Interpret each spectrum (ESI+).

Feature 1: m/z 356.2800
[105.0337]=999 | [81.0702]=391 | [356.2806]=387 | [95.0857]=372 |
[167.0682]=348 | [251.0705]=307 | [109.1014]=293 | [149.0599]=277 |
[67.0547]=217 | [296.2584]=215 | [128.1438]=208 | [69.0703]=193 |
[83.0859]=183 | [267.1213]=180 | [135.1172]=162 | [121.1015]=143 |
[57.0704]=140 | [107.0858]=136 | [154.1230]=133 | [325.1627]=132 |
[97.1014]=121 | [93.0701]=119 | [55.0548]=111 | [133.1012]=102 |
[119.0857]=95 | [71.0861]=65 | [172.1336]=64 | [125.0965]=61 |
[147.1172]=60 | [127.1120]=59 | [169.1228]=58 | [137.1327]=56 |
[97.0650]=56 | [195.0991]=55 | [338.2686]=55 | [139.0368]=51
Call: The ion is C20H38NO4+. Retention time: 5.9 min.
Annotated peaks: 55.0548 = C4H7+; 57.0704 = C4H9+; 67.0547 = C5H7+; 69.0703 = C5H9+; 71.0861 = C5H11+; 81.0702 = C6H9+; 83.0859 = C6H11+; 93.0701 = C7H9+; 95.0857 = C7H11+; 97.0650 = C6H9O+; 97.1014 = C7H13+; 105.0337 = C7H5O+; 107.0858 = C8H11+; 109.1014 = C8H13+; 119.0857 = C9H11+; 121.1015 = C9H13+; 125.0965 = C8H13O+; 127.1120 = C8H15O+; 128.1438 = C8H18N+; 133.1012 = C10H13+; 135.1172 = C10H15+; 137.1327 = C10H17+; 147.1172 = C11H15+; 149.0599 = C9H9O2+; 154.1230 = C9H16NO+; 169.1228 = C10H17O2+; 172.1336 = C9H18NO2+; 296.2584 = C18H34NO2+; 338.2686 = C20H36NO3+; 356.2806 = C20H38NO4+ (precursor)

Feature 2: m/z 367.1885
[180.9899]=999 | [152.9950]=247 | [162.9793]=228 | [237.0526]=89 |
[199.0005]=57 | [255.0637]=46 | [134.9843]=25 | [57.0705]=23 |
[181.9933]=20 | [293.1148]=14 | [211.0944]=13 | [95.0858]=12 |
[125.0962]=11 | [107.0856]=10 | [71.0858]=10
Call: C16H32O7P+; most likely C16H31O7P as [M+H]+. No structure assigned. Class: Organic phosphonic acids and derivatives. Retention time: 5.5 min.
Structure candidates for C16H31O7P [M+H]+, most likely first: CCCCOC(=O)CC(C(=O)O)P(=O)(OCCCC)OCCCC (in silico) (7%); CCCCOC(=O)CC(C(=O)OCCCC)P(=O)(OCC)OCC (in silico) (5%); other (88%)
Annotated peaks: 152.9950 = C3H6O5P+; 162.9793 = C4H4O5P+; 180.9899 = C4H6O6P+; 199.0005 = C4H8O7P+; 237.0526 = C8H14O6P+; 255.0637 = C8H16O7P+

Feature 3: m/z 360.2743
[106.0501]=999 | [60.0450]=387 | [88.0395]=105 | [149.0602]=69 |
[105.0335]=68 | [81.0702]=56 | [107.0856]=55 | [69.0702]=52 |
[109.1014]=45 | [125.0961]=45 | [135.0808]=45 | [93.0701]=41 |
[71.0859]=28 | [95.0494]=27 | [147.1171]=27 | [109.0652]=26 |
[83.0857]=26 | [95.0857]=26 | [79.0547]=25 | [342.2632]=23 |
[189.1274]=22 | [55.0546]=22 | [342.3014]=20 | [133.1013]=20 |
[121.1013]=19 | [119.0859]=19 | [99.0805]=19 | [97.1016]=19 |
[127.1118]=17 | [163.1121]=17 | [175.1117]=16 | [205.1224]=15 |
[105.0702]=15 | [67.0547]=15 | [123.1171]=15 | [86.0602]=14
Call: C19H38NO5+; most likely C19H37NO5 as [M+H]+. No structure assigned. Class: Carboxylic acids and derivatives. Retention time: 5.9 min.
Annotated peaks: 60.0450 = C2H6NO+; 69.0702 = C5H9+; 81.0702 = C6H9+; 88.0395 = C3H6NO2+; 93.0701 = C7H9+; 105.0335 = C7H5O+; 106.0501 = C3H8NO3+; 107.0856 = C8H11+; 109.1014 = C8H13+; 125.0961 = C8H13O+; 135.0808 = C9H11O+; 149.0602 = C9H9O2+

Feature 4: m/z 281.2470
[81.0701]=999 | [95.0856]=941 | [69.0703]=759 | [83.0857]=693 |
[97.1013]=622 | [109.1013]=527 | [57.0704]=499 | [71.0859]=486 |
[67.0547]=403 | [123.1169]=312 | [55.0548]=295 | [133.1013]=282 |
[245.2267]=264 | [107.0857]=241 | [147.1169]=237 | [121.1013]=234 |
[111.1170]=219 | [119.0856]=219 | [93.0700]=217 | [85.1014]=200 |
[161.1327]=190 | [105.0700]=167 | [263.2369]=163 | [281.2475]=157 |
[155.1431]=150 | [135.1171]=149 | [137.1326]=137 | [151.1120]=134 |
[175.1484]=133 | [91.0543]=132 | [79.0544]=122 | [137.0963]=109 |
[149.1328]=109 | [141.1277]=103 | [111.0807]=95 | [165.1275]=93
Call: The ion is C18H33O2+. Class: Fatty Acyls. Retention time: 5.9 min.
Annotated peaks: 55.0548 = C4H7+; 57.0704 = C4H9+; 67.0547 = C5H7+; 69.0703 = C5H9+; 71.0859 = C5H11+; 79.0544 = C6H7+; 81.0701 = C6H9+; 83.0857 = C6H11+; 85.1014 = C6H13+; 91.0543 = C7H7+; 93.0700 = C7H9+; 95.0856 = C7H11+; 97.1013 = C7H13+; 105.0700 = C8H9+; 107.0857 = C8H11+; 109.1013 = C8H13+; 111.0807 = C7H11O+; 111.1170 = C8H15+; 119.0856 = C9H11+; 121.1013 = C9H13+; 123.1169 = C9H15+; 133.1013 = C10H13+; 135.1171 = C10H15+; 137.0963 = C9H13O+; 137.1326 = C10H17+; 141.1277 = C9H17O+; 147.1169 = C11H15+; 149.1328 = C11H17+; 151.1120 = C10H15O+; 155.1431 = C10H19O+; 165.1275 = C11H17O+; 245.2267 = C18H29+; 263.2369 = C18H31O+; 281.2475 = C18H33O2+ (precursor)

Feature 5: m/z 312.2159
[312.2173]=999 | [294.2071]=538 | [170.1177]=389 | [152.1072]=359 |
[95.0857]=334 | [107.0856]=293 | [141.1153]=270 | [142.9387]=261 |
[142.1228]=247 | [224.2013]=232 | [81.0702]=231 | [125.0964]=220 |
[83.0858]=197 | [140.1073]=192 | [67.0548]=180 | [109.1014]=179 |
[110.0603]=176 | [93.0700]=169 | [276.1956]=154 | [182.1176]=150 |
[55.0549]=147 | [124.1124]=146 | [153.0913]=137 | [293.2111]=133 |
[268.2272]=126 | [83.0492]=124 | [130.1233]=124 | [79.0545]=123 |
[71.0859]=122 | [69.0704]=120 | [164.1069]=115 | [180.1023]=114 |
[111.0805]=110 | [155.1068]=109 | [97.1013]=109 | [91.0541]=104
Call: Ion formula probably C17H30NO4+. Retention time: 5.7 min.
Annotated peaks: 55.0549 = C4H7+; 67.0548 = C5H7+; 69.0704 = C5H9+; 71.0859 = C5H11+; 79.0545 = C6H7+; 81.0702 = C6H9+; 83.0492 = C5H7O+; 83.0858 = C6H11+; 91.0541 = C7H7+; 93.0700 = C7H9+; 95.0857 = C7H11+; 97.1013 = C7H13+; 107.0856 = C8H11+; 109.1014 = C8H13+; 110.0603 = C6H8NO+; 111.0805 = C7H11O+; 124.1124 = C8H14N+; 125.0964 = C8H13O+; 130.1233 = C7H16NO+; 140.1073 = C8H14NO+; 142.1228 = C8H16NO+; 152.1072 = C9H14NO+; 153.0913 = C9H13O2+; 155.1068 = C9H15O2+; 164.1069 = C10H14NO+; 170.1177 = C9H16NO2+; 180.1023 = C10H14NO2+; 182.1176 = C10H16NO2+; 224.2013 = C14H26NO+; 268.2272 = C16H30NO2+; 276.1956 = C17H26NO2+; 294.2071 = C17H28NO3+; 312.2173 = C17H30NO4+ (precursor)

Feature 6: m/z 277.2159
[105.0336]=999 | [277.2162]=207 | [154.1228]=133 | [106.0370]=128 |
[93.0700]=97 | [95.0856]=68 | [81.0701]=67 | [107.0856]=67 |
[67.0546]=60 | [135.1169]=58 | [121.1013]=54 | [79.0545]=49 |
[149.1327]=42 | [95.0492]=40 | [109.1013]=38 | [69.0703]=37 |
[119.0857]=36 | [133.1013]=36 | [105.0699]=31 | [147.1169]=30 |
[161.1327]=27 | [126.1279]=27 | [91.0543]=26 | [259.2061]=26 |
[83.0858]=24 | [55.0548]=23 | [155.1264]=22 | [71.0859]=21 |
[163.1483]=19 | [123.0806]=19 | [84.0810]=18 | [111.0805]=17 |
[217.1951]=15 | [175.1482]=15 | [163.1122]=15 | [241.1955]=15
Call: The ion is C18H29O2+. Class: Fatty Acyls. Retention time: 5.7 min.
Annotated peaks: 67.0546 = C5H7+; 79.0545 = C6H7+; 81.0701 = C6H9+; 93.0700 = C7H9+; 95.0492 = C6H7O+; 95.0856 = C7H11+; 105.0336 = C7H5O+; 107.0856 = C8H11+; 121.1013 = C9H13+; 135.1169 = C10H15+; 149.1327 = C11H17+; 277.2162 = C18H29O2+ (precursor)

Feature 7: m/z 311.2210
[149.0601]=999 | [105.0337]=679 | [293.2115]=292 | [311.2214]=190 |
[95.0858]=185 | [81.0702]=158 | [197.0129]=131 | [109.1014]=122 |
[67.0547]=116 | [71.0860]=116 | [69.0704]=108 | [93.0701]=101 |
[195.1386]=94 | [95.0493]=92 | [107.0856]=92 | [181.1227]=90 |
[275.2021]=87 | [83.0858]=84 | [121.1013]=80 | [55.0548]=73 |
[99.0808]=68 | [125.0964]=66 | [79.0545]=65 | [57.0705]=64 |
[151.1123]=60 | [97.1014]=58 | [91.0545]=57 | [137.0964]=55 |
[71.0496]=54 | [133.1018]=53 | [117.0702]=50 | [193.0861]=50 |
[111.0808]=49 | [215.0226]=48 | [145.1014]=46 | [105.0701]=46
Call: The ion is C18H31O4+. Retention time: 5.9 min.
Annotated peaks: 55.0548 = C4H7+; 57.0705 = C4H9+; 67.0547 = C5H7+; 69.0704 = C5H9+; 71.0496 = C4H7O+; 71.0860 = C5H11+; 79.0545 = C6H7+; 81.0702 = C6H9+; 83.0858 = C6H11+; 91.0545 = C7H7+; 93.0701 = C7H9+; 95.0493 = C6H7O+; 95.0858 = C7H11+; 97.1014 = C7H13+; 99.0808 = C6H11O+; 105.0337 = C7H5O+; 105.0701 = C8H9+; 107.0856 = C8H11+; 109.1014 = C8H13+; 111.0808 = C7H11O+; 117.0702 = C9H9+; 121.1013 = C9H13+; 125.0964 = C8H13O+; 133.1018 = C10H13+; 137.0964 = C9H13O+; 145.1014 = C11H13+; 149.0601 = C9H9O2+; 151.1123 = C10H15O+; 181.1227 = C11H17O2+; 195.1386 = C12H19O2+; 275.2021 = C18H27O2+; 293.2115 = C18H29O3+; 311.2214 = C18H31O4+ (precursor)

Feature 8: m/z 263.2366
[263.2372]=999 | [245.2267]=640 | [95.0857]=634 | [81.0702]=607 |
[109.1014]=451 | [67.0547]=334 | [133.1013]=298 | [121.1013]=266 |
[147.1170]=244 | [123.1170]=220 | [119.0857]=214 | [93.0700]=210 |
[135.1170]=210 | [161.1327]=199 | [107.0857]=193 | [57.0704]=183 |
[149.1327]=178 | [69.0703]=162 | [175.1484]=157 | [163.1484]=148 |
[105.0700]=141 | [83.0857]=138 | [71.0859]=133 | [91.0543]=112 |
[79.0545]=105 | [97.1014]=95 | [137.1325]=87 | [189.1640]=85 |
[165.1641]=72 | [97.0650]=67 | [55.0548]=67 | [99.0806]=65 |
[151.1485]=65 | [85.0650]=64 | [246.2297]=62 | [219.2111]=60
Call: The ion is C18H31O+. Class: Fatty Acyls. Retention time: 5.9 min.
Annotated peaks: 55.0548 = C4H7+; 57.0704 = C4H9+; 67.0547 = C5H7+; 69.0703 = C5H9+; 71.0859 = C5H11+; 79.0545 = C6H7+; 81.0702 = C6H9+; 83.0857 = C6H11+; 85.0650 = C5H9O+; 91.0543 = C7H7+; 93.0700 = C7H9+; 95.0857 = C7H11+; 97.0650 = C6H9O+; 97.1014 = C7H13+; 99.0806 = C6H11O+; 105.0700 = C8H9+; 107.0857 = C8H11+; 109.1014 = C8H13+; 119.0857 = C9H11+; 121.1013 = C9H13+; 123.1170 = C9H15+; 133.1013 = C10H13+; 135.1170 = C10H15+; 137.1325 = C10H17+; 147.1170 = C11H15+; 149.1327 = C11H17+; 151.1485 = C11H19+; 161.1327 = C12H17+; 163.1484 = C12H19+; 165.1641 = C12H21+; 175.1484 = C13H19+; 189.1640 = C14H21+; 219.2111 = C16H27+; 245.2267 = C18H29+; 263.2372 = C18H31O+ (precursor)

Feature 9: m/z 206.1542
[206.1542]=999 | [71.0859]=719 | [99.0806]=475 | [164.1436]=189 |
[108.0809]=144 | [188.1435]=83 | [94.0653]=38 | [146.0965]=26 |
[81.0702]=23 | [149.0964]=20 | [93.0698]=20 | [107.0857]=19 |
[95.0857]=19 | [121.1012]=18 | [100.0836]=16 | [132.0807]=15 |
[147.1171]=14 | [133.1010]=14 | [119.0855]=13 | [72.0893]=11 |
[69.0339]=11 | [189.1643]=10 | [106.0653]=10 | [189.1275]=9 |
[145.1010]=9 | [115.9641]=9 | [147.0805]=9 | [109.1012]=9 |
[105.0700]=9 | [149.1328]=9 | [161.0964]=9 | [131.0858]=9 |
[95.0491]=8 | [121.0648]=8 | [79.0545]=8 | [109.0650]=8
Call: The ion is C13H20NO+. Retention time: 5.7 min.
Annotated peaks: 71.0859 = C5H11+; 94.0653 = C6H8N+; 99.0806 = C6H11O+; 108.0809 = C7H10N+; 164.1436 = C11H18N+; 188.1435 = C13H18N+; 206.1542 = C13H20NO+ (precursor)

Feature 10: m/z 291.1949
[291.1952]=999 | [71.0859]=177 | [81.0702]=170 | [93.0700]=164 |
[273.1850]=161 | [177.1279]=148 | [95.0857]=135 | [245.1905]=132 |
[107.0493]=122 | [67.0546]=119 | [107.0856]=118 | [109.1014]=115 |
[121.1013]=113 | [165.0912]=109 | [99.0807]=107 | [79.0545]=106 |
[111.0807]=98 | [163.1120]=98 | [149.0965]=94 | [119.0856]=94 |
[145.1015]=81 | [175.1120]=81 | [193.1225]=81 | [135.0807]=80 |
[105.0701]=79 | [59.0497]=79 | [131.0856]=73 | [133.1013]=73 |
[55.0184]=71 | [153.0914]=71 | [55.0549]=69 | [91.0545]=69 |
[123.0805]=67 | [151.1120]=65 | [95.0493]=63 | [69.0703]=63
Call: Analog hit: FA 18:4 | [M+H]+ | delta +13.9793 | +O -H2. Formula C18H26O3, [M+H]+. Suggests CH2 oxidized to a carbonyl. The formula is firmer than the structure. Retention time: 5.5 min.
Annotated peaks: 55.0184 = C3H3O+; 55.0549 = C4H7+; 67.0546 = C5H7+; 69.0703 = C5H9+; 71.0859 = C5H11+; 79.0545 = C6H7+; 81.0702 = C6H9+; 91.0545 = C7H7+; 93.0700 = C7H9+; 95.0493 = C6H7O+; 95.0857 = C7H11+; 99.0807 = C6H11O+; 105.0701 = C8H9+; 107.0493 = C7H7O+; 107.0856 = C8H11+; 109.1014 = C8H13+; 111.0807 = C7H11O+; 119.0856 = C9H11+; 121.1013 = C9H13+; 123.0805 = C8H11O+; 131.0856 = C10H11+; 133.1013 = C10H13+; 135.0807 = C9H11O+; 145.1015 = C11H13+; 149.0965 = C10H13O+; 151.1120 = C10H15O+; 163.1120 = C11H15O+; 165.0912 = C10H13O2+; 175.1120 = C12H15O+; 177.1279 = C12H17O+; 193.1225 = C12H17O2+; 273.1850 = C18H25O2+; 291.1952 = C18H27O3+ (precursor)

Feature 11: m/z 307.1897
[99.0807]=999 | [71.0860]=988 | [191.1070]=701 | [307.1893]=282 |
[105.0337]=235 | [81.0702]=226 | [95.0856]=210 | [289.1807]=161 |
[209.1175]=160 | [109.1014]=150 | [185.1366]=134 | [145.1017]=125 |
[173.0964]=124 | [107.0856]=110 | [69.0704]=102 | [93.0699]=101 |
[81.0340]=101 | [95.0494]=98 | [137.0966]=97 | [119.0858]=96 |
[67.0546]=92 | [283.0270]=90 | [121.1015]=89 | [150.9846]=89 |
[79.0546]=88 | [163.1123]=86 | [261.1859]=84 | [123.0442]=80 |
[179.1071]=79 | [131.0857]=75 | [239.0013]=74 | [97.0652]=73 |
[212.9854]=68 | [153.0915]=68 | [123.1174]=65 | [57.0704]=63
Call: The ion is C18H27O4+. Retention time: 5.9 min.
Annotated peaks: 57.0704 = C4H9+; 67.0546 = C5H7+; 69.0704 = C5H9+; 71.0860 = C5H11+; 79.0546 = C6H7+; 81.0340 = C5H5O+; 81.0702 = C6H9+; 93.0699 = C7H9+; 95.0494 = C6H7O+; 95.0856 = C7H11+; 97.0652 = C6H9O+; 99.0807 = C6H11O+; 105.0337 = C7H5O+; 107.0856 = C8H11+; 109.1014 = C8H13+; 119.0858 = C9H11+; 121.1015 = C9H13+; 123.0442 = C7H7O2+; 123.1174 = C9H15+; 131.0857 = C10H11+; 137.0966 = C9H13O+; 145.1017 = C11H13+; 153.0915 = C9H13O2+; 163.1123 = C11H15O+; 173.0964 = C12H13O+; 179.1071 = C11H15O2+; 191.1070 = C12H15O2+; 209.1175 = C12H17O3+; 261.1859 = C17H25O2+; 289.1807 = C18H25O3+; 307.1893 = C18H27O4+ (precursor)

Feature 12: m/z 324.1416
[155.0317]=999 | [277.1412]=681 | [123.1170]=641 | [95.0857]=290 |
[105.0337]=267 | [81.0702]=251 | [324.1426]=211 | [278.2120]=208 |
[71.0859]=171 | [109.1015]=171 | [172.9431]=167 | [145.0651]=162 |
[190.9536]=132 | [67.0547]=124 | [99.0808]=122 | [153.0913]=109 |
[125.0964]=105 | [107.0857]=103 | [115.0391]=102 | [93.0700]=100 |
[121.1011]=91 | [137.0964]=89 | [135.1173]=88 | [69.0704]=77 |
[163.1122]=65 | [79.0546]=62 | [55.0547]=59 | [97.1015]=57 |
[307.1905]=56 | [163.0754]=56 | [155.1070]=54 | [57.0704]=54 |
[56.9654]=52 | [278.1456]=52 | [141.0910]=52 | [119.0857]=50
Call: C14H23NNaO6+; most likely C14H23NO6 as [M+Na]+. No structure assigned. Retention time: 5.6 min.
Annotated peaks: 55.0547 = C4H7+; 57.0704 = C4H9+; 67.0547 = C5H7+; 69.0704 = C5H9+; 71.0859 = C5H11+; 79.0546 = C6H7+; 81.0702 = C6H9+; 93.0700 = C7H9+; 95.0857 = C7H11+; 97.1015 = C7H13+; 99.0808 = C6H11O+; 105.0337 = C7H5O+; 107.0857 = C8H11+; 109.1015 = C8H13+; 115.0391 = C5H7O3+; 119.0857 = C9H11+; 121.1011 = C9H13+; 123.1170 = C9H15+; 125.0964 = C8H13O+; 135.1173 = C10H15+; 137.0964 = C9H13O+; 141.0910 = C8H13O2+; 145.0651 = C10H9O+; 153.0913 = C9H13O2+; 155.0317 = C5H8NaO4+; 155.1070 = C9H15O2+; 163.0754 = C10H11O2+; 163.1122 = C11H15O+; 324.1426 = C14H23NNaO6+ (precursor)

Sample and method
Sample origin: Homo sapiens
Acquired on: Q Exactive
Preparation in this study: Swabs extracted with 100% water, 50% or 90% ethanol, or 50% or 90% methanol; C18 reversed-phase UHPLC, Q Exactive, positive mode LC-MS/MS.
Sample metadata: extract: 90% methanol; material: feces; swab type: S2; method: C18 RP-UHPLC Q Exactive positive
Study: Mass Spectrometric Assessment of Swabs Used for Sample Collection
